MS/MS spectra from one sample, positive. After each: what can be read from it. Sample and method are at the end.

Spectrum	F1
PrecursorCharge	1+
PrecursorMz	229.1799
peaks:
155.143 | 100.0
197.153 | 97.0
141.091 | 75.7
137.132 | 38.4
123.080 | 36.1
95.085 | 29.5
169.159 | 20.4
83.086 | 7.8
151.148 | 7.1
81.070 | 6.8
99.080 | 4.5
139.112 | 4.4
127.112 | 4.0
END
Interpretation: Ion C13H25O3+, likely [M+H]+ of C13H24O3; structure open. Confidence 0.99. RT 9.6 min.
Annotated peaks: 81.070 = C6H9+; 83.086 = C6H11+; 95.085 = C7H11+; 99.080 = C6H11O+; 127.112 = C8H15O+; 137.132 = C10H17+ (C3H8O3 lost); 139.112 = C9H15O+ (C4H10O2 lost); 141.091 = C8H13O2+ (C5H12O lost); 151.148 = C11H19+ (C2H6O3 lost); 155.143 = C10H19O+ (C3H6O2 lost); 169.159 = C11H21O+ (C2H4O2 lost); 197.153 = C12H21O2+ (CH4O lost)

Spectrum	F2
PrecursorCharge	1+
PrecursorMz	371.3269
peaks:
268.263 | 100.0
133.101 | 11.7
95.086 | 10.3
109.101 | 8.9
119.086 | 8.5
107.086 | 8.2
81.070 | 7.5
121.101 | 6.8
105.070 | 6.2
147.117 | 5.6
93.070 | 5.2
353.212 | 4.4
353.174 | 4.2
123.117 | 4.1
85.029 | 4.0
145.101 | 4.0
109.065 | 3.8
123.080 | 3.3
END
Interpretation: Ion formula C21H43N2O3+; adduct and structure open. Confidence 1.00. RT 9.6 min.
Annotated peaks: 81.070 = C6H9+; 85.029 = C4H5O2+; 93.070 = C7H9+; 95.086 = C7H11+; 105.070 = C8H9+; 107.086 = C8H11+; 109.101 = C8H13+; 119.086 = C9H11+; 123.117 = C9H15+; 133.101 = C10H13+; 147.117 = C11H15+; 268.263 = C17H34NO+

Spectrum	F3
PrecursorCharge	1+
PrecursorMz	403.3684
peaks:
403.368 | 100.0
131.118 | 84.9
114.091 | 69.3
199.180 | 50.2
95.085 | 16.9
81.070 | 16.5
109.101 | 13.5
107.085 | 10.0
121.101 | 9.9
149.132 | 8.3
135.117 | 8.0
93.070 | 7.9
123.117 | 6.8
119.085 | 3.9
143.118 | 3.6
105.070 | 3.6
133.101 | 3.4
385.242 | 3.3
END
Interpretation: Ion C26H47N2O+, likely [M+H]+ of C26H46N2O; structure open. Class: Prenol lipids. Confidence 0.98. RT 9.6 min.
Structure candidates for C26H46N2O [M+H]+, most likely first: CC(=O)NCCCCN(CC=C(C)C)CC=C(C)CCC=C(C)CCC=C(C)C (in silico) 16%; none of these 84%
Annotated peaks: 81.070 = C6H9+; 93.070 = C7H9+; 95.085 = C7H11+; 105.070 = C8H9+; 107.085 = C8H11+; 109.101 = C8H13+; 114.091 = C6H12NO+; 119.085 = C9H11+; 123.117 = C9H15+; 131.118 = C6H15N2O+; 135.117 = C10H15+; 143.118 = C7H15N2O+; 149.132 = C11H17+; 199.180 = C11H23N2O+; 403.368 = precursor

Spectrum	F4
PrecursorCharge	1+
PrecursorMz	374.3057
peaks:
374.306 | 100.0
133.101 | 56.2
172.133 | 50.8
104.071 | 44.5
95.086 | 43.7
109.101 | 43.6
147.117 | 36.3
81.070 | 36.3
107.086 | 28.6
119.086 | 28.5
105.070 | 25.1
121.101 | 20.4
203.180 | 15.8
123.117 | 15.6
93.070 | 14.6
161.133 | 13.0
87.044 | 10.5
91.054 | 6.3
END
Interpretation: Ion formula probably C24H40NO2+. Confidence 0.76. RT 9.5 min.
Annotated peaks: 81.070 = C6H9+; 87.044 = C4H7O2+; 91.054 = C7H7+; 93.070 = C7H9+; 95.086 = C7H11+; 104.071 = C4H10NO2+; 105.070 = C8H9+; 107.086 = C8H11+; 109.101 = C8H13+; 119.086 = C9H11+; 123.117 = C9H15+; 133.101 = C10H13+; 147.117 = C11H15+; 161.133 = C12H17+; 172.133 = C9H18NO2+; 203.180 = C15H23+; 374.306 = precursor

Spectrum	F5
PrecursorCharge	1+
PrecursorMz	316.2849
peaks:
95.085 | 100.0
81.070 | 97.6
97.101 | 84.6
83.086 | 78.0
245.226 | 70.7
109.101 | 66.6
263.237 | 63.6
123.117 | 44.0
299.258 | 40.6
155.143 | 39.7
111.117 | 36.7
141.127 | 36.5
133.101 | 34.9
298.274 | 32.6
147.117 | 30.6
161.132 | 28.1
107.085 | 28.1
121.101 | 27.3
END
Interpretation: Ion formula C18H38NO3+; adduct and structure open. Confidence 1.00. RT 9.5 min.
Annotated peaks: 81.070 = C6H9+; 83.086 = C6H11+; 95.085 = C7H11+; 97.101 = C7H13+; 107.085 = C8H11+; 109.101 = C8H13+; 111.117 = C8H15+; 123.117 = C9H15+; 133.101 = C10H13+; 141.127 = C9H17O+; 147.117 = C11H15+; 155.143 = C10H19O+; 161.132 = C12H17+; 245.226 = C18H29+ (H9NO3 lost); 263.237 = C18H31O+ (2 H2O + NH3 lost); 298.274 = C18H36NO2+ (H2O lost); 299.258 = C18H35O3+ (NH3 lost)

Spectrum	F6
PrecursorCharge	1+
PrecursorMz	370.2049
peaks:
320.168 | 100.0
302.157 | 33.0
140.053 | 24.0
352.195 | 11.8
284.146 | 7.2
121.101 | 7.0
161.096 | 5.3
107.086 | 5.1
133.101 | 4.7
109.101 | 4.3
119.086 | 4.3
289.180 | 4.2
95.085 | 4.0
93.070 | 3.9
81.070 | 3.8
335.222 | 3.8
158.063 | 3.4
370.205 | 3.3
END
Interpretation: Ion C19H32NO4S+, likely [M+H]+ of C19H31NO4S; structure open. Confidence 0.83. RT 9.5 min.
Annotated peaks: 107.086 = C8H11+; 109.101 = C8H13+; 119.086 = C9H11+; 133.101 = C10H13+; 140.053 = C7H10NS+; 161.096 = C11H13O+; 284.146 = C18H22NS+ (CH10O4 lost); 289.180 = C18H25O3+ (CH7NOS lost); 302.157 = C18H24NOS+ (CH8O3 lost); 320.168 = C18H26NO2S+ (CH6O2 lost); 352.195 = C19H30NO3S+ (H2O lost); 370.205 = precursor

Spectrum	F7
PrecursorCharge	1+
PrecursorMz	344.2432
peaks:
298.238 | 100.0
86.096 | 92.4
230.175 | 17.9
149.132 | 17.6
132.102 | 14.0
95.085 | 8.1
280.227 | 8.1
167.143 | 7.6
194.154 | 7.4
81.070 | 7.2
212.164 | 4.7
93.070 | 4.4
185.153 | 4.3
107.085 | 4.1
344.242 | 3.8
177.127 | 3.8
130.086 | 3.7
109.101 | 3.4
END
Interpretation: Ion C18H34NO5+, likely [M+H]+ of C18H33NO5; structure open. Confidence 0.96. RT 9.6 min.
Annotated peaks: 81.070 = C6H9+; 86.096 = C5H12N+; 93.070 = C7H9+; 95.085 = C7H11+; 107.085 = C8H11+; 132.102 = C6H14NO2+; 149.132 = C11H17+; 167.143 = C11H19O+; 185.153 = C11H21O2+; 194.154 = C12H20NO+; 212.164 = C12H22NO2+; 230.175 = C12H24NO3+; 280.227 = C17H30NO2+ (CH2O2 + H2O lost); 298.238 = C17H32NO3+ (CH2O2 lost); 344.242 = precursor

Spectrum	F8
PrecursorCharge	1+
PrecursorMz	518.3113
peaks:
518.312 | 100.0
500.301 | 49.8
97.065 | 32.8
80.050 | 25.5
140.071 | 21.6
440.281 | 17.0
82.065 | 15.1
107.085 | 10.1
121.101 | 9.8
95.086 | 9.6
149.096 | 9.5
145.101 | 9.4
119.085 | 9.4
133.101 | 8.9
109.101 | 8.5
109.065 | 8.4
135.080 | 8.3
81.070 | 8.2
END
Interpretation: Ion formula C29H44NO7+; adduct and structure open. Confidence 0.97. RT 9.5 min.
Annotated peaks: 80.050 = C5H6N+; 81.070 = C6H9+; 82.065 = C5H8N+; 95.086 = C7H11+; 97.065 = C6H9O+; 107.085 = C8H11+; 109.065 = C7H9O+; 109.101 = C8H13+; 119.085 = C9H11+; 133.101 = C10H13+; 135.080 = C9H11O+; 140.071 = C7H10NO2+; 145.101 = C11H13+; 149.096 = C10H13O+; 500.301 = C29H42NO6+ (H2O lost); 518.312 = precursor

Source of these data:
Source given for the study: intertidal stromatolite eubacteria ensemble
MS platform: Q Exactive
Preparation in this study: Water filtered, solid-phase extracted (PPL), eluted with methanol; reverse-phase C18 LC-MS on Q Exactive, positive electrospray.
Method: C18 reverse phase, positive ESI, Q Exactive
Material: pool water (dissolved organic matter)
Site: S6
Setting: stromatolite barrage pool
Dataset: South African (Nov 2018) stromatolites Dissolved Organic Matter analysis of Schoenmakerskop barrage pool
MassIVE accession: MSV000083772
